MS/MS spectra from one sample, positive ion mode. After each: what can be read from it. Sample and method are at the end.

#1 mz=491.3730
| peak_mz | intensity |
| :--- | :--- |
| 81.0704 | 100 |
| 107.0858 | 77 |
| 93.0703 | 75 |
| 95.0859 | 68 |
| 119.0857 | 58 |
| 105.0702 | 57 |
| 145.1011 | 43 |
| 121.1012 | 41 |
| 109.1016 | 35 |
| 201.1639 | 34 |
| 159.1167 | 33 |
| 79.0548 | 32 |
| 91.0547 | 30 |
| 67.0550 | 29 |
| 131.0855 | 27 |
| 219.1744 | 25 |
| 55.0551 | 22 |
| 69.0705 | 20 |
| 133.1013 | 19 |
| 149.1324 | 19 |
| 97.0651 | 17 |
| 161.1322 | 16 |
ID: Assigned ions: 107.0858 C8H11+, 95.0859 C7H11+, 93.0703 C7H9+, 81.0704 C6H9+. The ion is C30H51O5+. CE 27.5.

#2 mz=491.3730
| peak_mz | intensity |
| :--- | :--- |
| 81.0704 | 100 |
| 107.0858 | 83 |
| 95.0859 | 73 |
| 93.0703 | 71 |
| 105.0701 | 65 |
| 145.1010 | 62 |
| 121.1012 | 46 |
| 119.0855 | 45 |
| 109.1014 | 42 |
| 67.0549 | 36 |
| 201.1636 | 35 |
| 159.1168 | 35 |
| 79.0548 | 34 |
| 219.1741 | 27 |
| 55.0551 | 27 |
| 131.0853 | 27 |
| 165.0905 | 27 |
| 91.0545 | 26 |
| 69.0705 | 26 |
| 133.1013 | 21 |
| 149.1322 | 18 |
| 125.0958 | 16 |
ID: Assigned ions: 145.1010 C11H13+, 107.0858 C8H11+, 105.0701 C8H9+, 95.0859 C7H11+, 93.0703 C7H9+, 81.0704 C6H9+. The ion is C30H51O5+. CE 27.5.

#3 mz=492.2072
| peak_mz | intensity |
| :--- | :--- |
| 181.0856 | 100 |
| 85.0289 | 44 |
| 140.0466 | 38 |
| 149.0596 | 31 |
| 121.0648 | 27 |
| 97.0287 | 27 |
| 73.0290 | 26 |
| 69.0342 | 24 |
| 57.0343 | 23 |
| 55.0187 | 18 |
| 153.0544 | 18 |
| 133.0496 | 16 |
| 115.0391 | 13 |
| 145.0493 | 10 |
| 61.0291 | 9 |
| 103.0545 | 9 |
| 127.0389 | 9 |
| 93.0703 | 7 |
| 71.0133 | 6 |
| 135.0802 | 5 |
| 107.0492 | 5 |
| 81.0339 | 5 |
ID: Level 3: related to the [M+NH4]+ ion of Gaultherin, COC(=O)c1ccccc1OC1OC(COC2OCC(O)C(O)C2O)C(O)C(O)C1O, with +C2H4 (+28.0313 Da). Formula C21H30O12, [M+NH4]+. The formula is firmer than the structure. CE 27.5.

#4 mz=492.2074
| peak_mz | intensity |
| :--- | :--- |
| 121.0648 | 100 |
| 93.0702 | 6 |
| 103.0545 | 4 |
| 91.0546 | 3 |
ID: Ion formula probably C21H34NO12+. CE 27.5.

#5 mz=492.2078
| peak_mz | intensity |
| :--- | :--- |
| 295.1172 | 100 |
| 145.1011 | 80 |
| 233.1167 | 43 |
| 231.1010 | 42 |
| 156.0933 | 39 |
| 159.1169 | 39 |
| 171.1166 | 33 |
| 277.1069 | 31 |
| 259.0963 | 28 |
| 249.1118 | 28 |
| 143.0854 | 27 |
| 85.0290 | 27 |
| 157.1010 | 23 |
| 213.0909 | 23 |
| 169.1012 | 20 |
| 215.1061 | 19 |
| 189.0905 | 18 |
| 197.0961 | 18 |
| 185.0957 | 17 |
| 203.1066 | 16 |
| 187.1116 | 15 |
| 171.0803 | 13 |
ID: Likely formula C21H30O12 ([M+NH4]+, ion C21H34NO12+). CE 27.5.

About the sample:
Source given for the study: Illicium henryi
Mass spectrometer: Q Exactive
Project: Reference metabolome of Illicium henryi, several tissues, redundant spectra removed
